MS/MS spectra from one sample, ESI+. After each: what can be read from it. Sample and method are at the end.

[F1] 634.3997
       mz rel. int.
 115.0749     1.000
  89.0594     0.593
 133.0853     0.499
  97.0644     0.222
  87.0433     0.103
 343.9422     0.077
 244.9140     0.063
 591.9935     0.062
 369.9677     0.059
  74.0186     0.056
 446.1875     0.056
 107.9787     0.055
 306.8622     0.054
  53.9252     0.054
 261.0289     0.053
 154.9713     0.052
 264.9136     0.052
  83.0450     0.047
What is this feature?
C28H60NO14+; most likely C28H56O14 as [M+NH4]+. No structure assigned. Confidence 0.95. It comes off at 9.6 min.
Candidates for C28H56O14 [M+NH4]+, with the chance of each: CCCC(=O)OCCOCCOCCOCCOCCOCCOCCOCCOCCOCCOCCOCCO 0.28; O=C(O)CCCCCOCCOCCOCCOCCOCCOCCOCCOCCOCCOCCOCCO (in silico) 0.04; not listed 0.68
Assigned peaks: 87.0433: C4H7O2+; 89.0594: C4H9O2+; 97.0644: C6H9O+; 115.0749: C6H11O2+; 133.0853: C6H13O3+

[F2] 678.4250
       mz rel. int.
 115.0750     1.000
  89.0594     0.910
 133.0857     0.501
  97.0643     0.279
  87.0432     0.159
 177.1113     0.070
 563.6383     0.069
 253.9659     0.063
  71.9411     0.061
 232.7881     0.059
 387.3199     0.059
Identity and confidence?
C30H64NO15+; most likely C30H60O15 as [M+NH4]+. No structure assigned. Confidence 0.91. It comes off at 9.7 min.
Candidates for C30H60O15 [M+NH4]+, with the chance of each: CC(C)(C)OC(=O)COCCOCCOCCOCCOCCOCCOCCOCCOCCOCCOCCOCCO 0.08; C=COCCOCCOCCOCCOCCOCCOCCOCCOCCOCCOCCOCCOCCOCCO 0.06; O=C(O)CCCCCOCCOCCOCCOCCOCCOCCOCCOCCOCCOCCOCCOCCO (in silico) 0.03; CCCC(=O)OCCOCCOCCOCCOCCOCCOCCOCCOCCOCCOCCOCCOCCO (in silico) 0.03; not listed 0.80
Assigned peaks: 87.0432: C4H7O2+; 89.0594: C4H9O2+; 97.0643: C6H9O+; 115.0750: C6H11O2+; 133.0857: C6H13O3+; 177.1113: C8H17O4+

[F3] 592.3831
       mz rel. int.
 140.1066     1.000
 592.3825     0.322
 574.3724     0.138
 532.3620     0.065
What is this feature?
Ion formula C33H54NO8+; adduct and structure open. Confidence 0.91. It comes off at 9.8 min.
Assigned peaks: 140.1066: C8H14NO+; 532.3620: C31H50NO6+ (C2H4O2 lost); 574.3724: C33H52NO7+ (H2O lost); 592.3825: precursor

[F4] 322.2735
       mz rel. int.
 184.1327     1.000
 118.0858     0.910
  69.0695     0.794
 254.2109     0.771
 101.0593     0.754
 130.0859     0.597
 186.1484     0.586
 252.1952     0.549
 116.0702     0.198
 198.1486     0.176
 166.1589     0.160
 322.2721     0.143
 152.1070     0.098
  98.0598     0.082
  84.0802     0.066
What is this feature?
C20H36NO2+; most likely C20H35NO2 as [M+H]+. No structure assigned. Confidence 0.88. It comes off at 10.4 min.
Assigned peaks: 69.0695: C5H9+; 84.0802: C5H10N+; 98.0598: C5H8NO+; 101.0593: C5H9O2+; 116.0702: C5H10NO2+; 118.0858: C5H12NO2+; 130.0859: C6H12NO2+; 152.1070: C9H14NO+; 166.1589: C11H20N+; 184.1327: C10H18NO2+; 186.1484: C10H20NO2+; 198.1486: C11H20NO2+; 252.1952: C15H26NO2+ (C5H10 lost); 254.2109: C15H28NO2+ (C5H8 lost); 322.2721: precursor

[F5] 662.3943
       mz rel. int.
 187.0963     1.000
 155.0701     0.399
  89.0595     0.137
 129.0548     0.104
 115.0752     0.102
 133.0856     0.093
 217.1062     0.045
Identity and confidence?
C29H60NO15+; most likely C29H56O15 as [M+NH4]+. No structure assigned. Confidence 0.97. It comes off at 10.6 min.
Candidates for C29H56O15 [M+NH4]+, with the chance of each: COC(=O)CCCCC(=O)OCCOCCOCCOCCOCCOCCOCCOCCOCCOCCOCCO (in silico) 0.17; COCCOCCOCCOCCOCCOCCOCCOCCOCCOCCOCCOC(=O)CCCCC(=O)O 0.07; not listed 0.76
Assigned peaks: 89.0595: C4H9O2+; 115.0752: C6H11O2+; 129.0548: C6H9O3+; 133.0856: C6H13O3+; 155.0701: C8H11O3+; 187.0963: C9H15O4+; 217.1062: C10H17O5+

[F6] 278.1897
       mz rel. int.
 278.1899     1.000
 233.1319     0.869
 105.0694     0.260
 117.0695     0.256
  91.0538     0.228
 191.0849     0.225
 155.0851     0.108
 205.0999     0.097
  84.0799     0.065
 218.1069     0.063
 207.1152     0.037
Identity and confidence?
Ion formula C20H24N+; adduct and structure open. Confidence 1.00. It comes off at 10.6 min.
Assigned peaks: 84.0799: C5H10N+; 91.0538: C7H7+; 105.0694: C8H9+; 117.0695: C9H9+; 155.0851: C12H11+; 191.0849: C15H11+ (C5H13N lost); 205.0999: C16H13+ (C4H11N lost); 207.1152: C16H15+ (C4H9N lost); 233.1319: C18H17+ (C2H7N lost); 278.1899: precursor

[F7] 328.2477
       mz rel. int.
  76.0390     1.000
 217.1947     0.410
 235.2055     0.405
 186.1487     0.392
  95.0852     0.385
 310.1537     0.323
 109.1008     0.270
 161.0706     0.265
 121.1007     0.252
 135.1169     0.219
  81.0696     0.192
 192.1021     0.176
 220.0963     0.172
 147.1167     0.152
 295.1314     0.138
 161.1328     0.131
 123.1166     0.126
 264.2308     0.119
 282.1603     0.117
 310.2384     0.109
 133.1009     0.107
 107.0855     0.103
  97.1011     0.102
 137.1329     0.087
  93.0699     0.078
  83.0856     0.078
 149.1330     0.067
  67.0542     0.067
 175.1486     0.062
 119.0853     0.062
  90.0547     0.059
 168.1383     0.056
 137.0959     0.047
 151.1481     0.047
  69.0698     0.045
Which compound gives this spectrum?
C18H34NO4+; most likely C18H33NO4 as [M+H]+. No structure assigned. Confidence 0.88. It comes off at 11.0 min.
Assigned peaks: 67.0542: C5H7+; 69.0698: C5H9+; 76.0390: C2H6NO2+; 81.0696: C6H9+; 83.0856: C6H11+; 90.0547: C3H8NO2+; 93.0699: C7H9+; 95.0852: C7H11+; 97.1011: C7H13+; 107.0855: C8H11+; 109.1008: C8H13+; 119.0853: C9H11+; 121.1007: C9H13+; 123.1166: C9H15+; 133.1009: C10H13+; 135.1169: C10H15+; 137.0959: C9H13O+; 137.1329: C10H17+; 147.1167: C11H15+; 151.1481: C11H19+; 161.1328: C12H17+; 168.1383: C10H18NO+; 186.1487: C10H20NO2+; 217.1947: C16H25+; 235.2055: C16H27O+ (C2H7NO3 lost); 264.2308: C17H30NO+ (CH2O2 + H2O lost)

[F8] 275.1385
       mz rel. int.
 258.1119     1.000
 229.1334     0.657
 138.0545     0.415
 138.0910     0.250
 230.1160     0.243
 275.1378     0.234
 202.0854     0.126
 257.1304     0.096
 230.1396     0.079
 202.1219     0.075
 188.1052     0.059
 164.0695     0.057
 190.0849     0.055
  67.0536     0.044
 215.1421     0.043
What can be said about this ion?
Ion formula C15H19N2O3+; adduct and structure open. Confidence 0.98. It comes off at 11.3 min.
Assigned peaks: 67.0536: C5H7+; 138.0545: C7H8NO2+; 138.0910: C8H12NO+; 164.0695: C9H10NO2+; 190.0849: C11H12NO2+ (C4H7NO lost); 202.0854: C12H12NO2+ (C3H7NO lost); 202.1219: C13H16NO+ (C2H3NO2 lost); 229.1334: C14H17N2O+ (CH2O2 lost); 230.1160: C14H16NO2+ (CH3NO lost); 258.1119: C15H16NO3+ (NH3 lost); 275.1378: precursor

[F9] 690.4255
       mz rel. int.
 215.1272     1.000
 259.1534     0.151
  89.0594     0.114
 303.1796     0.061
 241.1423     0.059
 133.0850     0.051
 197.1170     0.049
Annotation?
C31H64NO15+; most likely C31H60O15 as [M+NH4]+. No structure assigned. Confidence 0.97. It comes off at 11.5 min.
Candidates for C31H60O15 [M+NH4]+, with the chance of each: O=C(O)CCCCCCCC(=O)OCCOCCOCCOCCOCCOCCOCCOCCOCCOCCOCCO (in silico) 0.20; not listed 0.80
Assigned peaks: 89.0594: C4H9O2+; 133.0850: C6H13O3+; 197.1170: C11H17O3+; 215.1272: C11H19O4+; 241.1423: C13H21O4+; 259.1534: C13H23O5+; 303.1796: C15H27O6+

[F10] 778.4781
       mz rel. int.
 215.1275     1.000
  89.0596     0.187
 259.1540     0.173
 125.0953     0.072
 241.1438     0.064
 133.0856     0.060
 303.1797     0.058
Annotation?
C35H72NO17+; most likely C35H68O17 as [M+NH4]+. No structure assigned. Confidence 0.97. It comes off at 11.7 min.
Candidates for C35H68O17 [M+NH4]+, with the chance of each: O=C(O)CCCCCCCC(=O)OCCOCCOCCOCCOCCOCCOCCOCCOCCOCCOCCOCCOCCO (in silico) 0.22; not listed 0.78
Assigned peaks: 89.0596: C4H9O2+; 125.0953: C8H13O+; 133.0856: C6H13O3+; 215.1275: C11H19O4+; 259.1540: C13H23O5+; 303.1797: C15H27O6+

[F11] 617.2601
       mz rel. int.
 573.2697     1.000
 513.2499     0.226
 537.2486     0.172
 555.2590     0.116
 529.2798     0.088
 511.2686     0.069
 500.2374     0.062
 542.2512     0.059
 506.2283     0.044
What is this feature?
C33H37N4O8+; most likely C33H36N4O8 as [M+H]+. No structure assigned. Confidence 0.98. It comes off at 11.8 min.
Assigned peaks: 511.2686: C31H35N4O3+; 513.2499: C32H35NO5+•; 529.2798: C31H37N4O4+ (C2O4 lost); 537.2486: C32H33N4O4+ (CH4O4 lost); 555.2590: C32H35N4O5+ (CH2O3 lost); 573.2697: C32H37N4O6+ (CO2 lost)

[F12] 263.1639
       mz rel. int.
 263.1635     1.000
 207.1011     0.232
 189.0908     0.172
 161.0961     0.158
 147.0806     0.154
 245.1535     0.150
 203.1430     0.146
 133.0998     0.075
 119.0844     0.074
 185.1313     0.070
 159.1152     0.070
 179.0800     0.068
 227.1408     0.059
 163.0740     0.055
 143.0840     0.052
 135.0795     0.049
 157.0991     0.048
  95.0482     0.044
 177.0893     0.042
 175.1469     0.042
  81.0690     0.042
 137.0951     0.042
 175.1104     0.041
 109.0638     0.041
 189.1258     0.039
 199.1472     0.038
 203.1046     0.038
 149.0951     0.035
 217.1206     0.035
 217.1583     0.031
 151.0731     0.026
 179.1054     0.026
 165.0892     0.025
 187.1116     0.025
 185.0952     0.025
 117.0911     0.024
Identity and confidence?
Ion formula C16H23O3+; adduct and structure open. Confidence 1.00. It comes off at 12.0 min.
Assigned peaks: 81.0690: C6H9+; 95.0482: C6H7O+; 109.0638: C7H9O+; 117.0911: C6H13O2+; 119.0844: C9H11+; 133.0998: C10H13+; 135.0795: C9H11O+; 137.0951: C9H13O+; 147.0806: C10H11O+; 149.0951: C10H13O+; 161.0961: C11H13O+; 163.0740: C10H11O2+; 175.1104: C12H15O+ (C4H8O2 lost); 175.1469: C13H19+ (C3H4O3 lost); 179.1054: C11H15O2+ (C5H8O lost); 185.0952: C13H13O+ (C3H10O2 lost); 185.1313: C14H17+ (C2H6O3 lost); 187.1116: C13H15O+ (C3H8O2 lost); 189.0908: C12H13O2+ (C4H10O lost); 189.1258: C13H17O+ (C3H6O2 lost); 199.1472: C15H19+ (CH2O2 + H2O lost); 203.1430: C14H19O+ (C2H4O2 lost); 207.1011: C12H15O3+ (C4H8 lost); 217.1583: C15H21O+ (CH2O2 lost); 245.1535: C16H21O2+ (H2O lost); 263.1635: precursor

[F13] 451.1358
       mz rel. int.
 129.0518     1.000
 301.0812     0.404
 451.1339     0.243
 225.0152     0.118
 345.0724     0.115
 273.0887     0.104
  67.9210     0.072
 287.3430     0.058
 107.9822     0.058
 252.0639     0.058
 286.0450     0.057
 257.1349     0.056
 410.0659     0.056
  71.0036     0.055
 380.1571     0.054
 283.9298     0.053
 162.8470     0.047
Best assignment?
C23H24NaO8+; most likely C23H24O8 as [M+Na]+. No structure assigned. Confidence 0.94. It comes off at 12.1 min.
Assigned peaks: 129.0518: C4H10NaO3+; 225.0152: C11H6NaO4+; 273.0887: C17H14NaO2+; 345.0724: C19H14NaO5+; 451.1339: precursor

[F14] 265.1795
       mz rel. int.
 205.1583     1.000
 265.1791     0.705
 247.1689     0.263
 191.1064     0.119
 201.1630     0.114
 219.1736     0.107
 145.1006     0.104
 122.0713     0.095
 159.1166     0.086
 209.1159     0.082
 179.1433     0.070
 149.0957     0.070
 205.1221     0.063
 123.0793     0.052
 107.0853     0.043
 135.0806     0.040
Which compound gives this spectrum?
Ion formula C16H25O3+; adduct and structure open. Confidence 1.00. It comes off at 12.1 min.
Assigned peaks: 107.0853: C8H11+; 123.0793: C8H11O+; 135.0806: C9H11O+; 145.1006: C11H13+; 149.0957: C10H13O+; 159.1166: C12H15+; 179.1433: C12H19O+ (C4H6O2 lost); 191.1064: C12H15O2+ (C4H10O lost); 201.1630: C15H21+ (CH2O2 + H2O lost); 205.1221: C13H17O2+ (C3H8O lost); 205.1583: C14H21O+ (C2H4O2 lost); 209.1159: C12H17O3+ (C4H8 lost); 219.1736: C15H23O+ (CH2O2 lost); 247.1689: C16H23O2+ (H2O lost); 265.1791: precursor

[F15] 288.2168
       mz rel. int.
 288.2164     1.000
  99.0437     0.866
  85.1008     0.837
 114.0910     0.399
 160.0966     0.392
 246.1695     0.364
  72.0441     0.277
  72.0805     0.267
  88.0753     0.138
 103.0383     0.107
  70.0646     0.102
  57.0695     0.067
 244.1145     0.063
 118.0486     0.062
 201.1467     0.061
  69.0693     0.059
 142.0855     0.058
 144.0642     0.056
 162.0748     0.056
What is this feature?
Ion formula C15H30NO4+; adduct and structure open. Confidence 0.97. It comes off at 12.2 min.
Assigned peaks: 57.0695: C4H9+; 69.0693: C5H9+; 70.0646: C4H8N+; 72.0441: C3H6NO+; 72.0805: C4H10N+; 85.1008: C6H13+; 88.0753: C4H10NO+; 99.0437: C5H7O2+; 103.0383: C4H7O3+; 114.0910: C6H12NO+; 118.0486: C4H8NO3+; 142.0855: C7H12NO2+; 144.0642: C6H10NO3+; 160.0966: C7H14NO3+; 162.0748: C6H12NO4+; 246.1695: C12H24NO4+ (C3H6 lost); 288.2164: precursor

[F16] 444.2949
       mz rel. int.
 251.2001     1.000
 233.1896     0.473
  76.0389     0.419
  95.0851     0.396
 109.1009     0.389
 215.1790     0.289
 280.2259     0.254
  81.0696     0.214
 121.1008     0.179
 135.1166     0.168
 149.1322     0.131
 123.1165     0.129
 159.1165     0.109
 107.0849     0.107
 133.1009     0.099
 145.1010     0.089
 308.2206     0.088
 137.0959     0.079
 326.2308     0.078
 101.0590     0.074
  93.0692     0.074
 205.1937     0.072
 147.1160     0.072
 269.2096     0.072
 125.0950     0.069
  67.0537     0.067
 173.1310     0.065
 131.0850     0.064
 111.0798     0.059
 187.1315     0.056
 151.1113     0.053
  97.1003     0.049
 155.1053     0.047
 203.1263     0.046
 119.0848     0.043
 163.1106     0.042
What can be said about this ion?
C23H42NO7+; most likely C23H41NO7 as [M+H]+. No structure assigned. Confidence 0.94. It comes off at 12.4 min.
Assigned peaks: 67.0537: C5H7+; 76.0389: C2H6NO2+; 81.0696: C6H9+; 93.0692: C7H9+; 95.0851: C7H11+; 97.1003: C7H13+; 101.0590: C5H9O2+; 107.0849: C8H11+; 109.1009: C8H13+; 111.0798: C7H11O+; 119.0848: C9H11+; 121.1008: C9H13+; 123.1165: C9H15+; 125.0950: C8H13O+; 131.0850: C10H11+; 133.1009: C10H13+; 135.1166: C10H15+; 137.0959: C9H13O+; 145.1010: C11H13+; 147.1160: C11H15+; 149.1322: C11H17+; 151.1113: C10H15O+; 155.1053: C9H15O2+; 159.1165: C12H15+; 163.1106: C11H15O+; 173.1310: C13H17+; 187.1315: C10H19O3+; 203.1263: C10H19O4+; 205.1937: C15H25+; 215.1790: C16H23+; 233.1896: C16H25O+; 251.2001: C16H27O2+; 269.2096: C16H29O3+; 280.2259: C17H30NO2+; 308.2206: C18H30NO3+; 326.2308: C18H32NO4+

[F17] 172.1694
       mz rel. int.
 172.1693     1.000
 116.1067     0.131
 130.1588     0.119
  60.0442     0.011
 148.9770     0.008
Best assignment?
C10H22NO+; most likely C10H21NO as [M+H]+. No structure assigned. Class: Carboxylic acids and derivatives. Confidence 0.98. It comes off at 13.1 min.
Candidates for C10H21NO [M+H]+, with the chance of each: N,N-Dibutylacetamide, CCCCN(CCCC)C(C)=O 0.17; not listed 0.83
Assigned peaks: 60.0442: C2H6NO+; 116.1067: C6H14NO+ (C4H8 lost); 130.1588: C8H20N+ (C2H2O lost); 172.1693: precursor

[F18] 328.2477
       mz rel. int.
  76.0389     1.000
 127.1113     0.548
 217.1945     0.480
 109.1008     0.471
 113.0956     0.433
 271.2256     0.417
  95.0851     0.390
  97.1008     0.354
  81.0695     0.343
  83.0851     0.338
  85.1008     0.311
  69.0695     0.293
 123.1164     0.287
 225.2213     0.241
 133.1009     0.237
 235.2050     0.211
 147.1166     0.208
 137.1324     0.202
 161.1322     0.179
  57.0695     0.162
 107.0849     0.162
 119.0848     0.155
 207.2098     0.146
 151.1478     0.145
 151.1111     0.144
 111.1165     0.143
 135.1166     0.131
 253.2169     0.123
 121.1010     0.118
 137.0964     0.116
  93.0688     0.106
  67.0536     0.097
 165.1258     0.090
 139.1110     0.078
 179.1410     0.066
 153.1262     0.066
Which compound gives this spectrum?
C18H34NO4+; most likely C18H33NO4 as [M+H]+. No structure assigned. Confidence 0.91. It comes off at 13.2 min.
Assigned peaks: 57.0695: C4H9+; 67.0536: C5H7+; 69.0695: C5H9+; 76.0389: C2H6NO2+; 81.0695: C6H9+; 83.0851: C6H11+; 85.1008: C6H13+; 93.0688: C7H9+; 95.0851: C7H11+; 97.1008: C7H13+; 107.0849: C8H11+; 109.1008: C8H13+; 111.1165: C8H15+; 113.0956: C7H13O+; 119.0848: C9H11+; 121.1010: C9H13+; 123.1164: C9H15+; 127.1113: C8H15O+; 133.1009: C10H13+; 135.1166: C10H15+; 137.0964: C9H13O+; 137.1324: C10H17+; 139.1110: C9H15O+; 147.1166: C11H15+; 151.1111: C10H15O+; 151.1478: C11H19+; 153.1262: C10H17O+; 161.1322: C12H17+; 207.2098: C15H27+; 217.1945: C16H25+; 225.2213: C15H29O+; 235.2050: C16H27O+ (C2H7NO3 lost); 271.2256: C16H31O3+ (C2H3NO lost)

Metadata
Source given for the study: environmental samples
Mass spectrometer: Q Exactive
Preparation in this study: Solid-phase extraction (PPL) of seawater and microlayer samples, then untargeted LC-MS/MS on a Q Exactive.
Material: sea surface microlayer
Setting: seaspray mesocosm
Extract: solid-phase extraction (PPL)
Dataset: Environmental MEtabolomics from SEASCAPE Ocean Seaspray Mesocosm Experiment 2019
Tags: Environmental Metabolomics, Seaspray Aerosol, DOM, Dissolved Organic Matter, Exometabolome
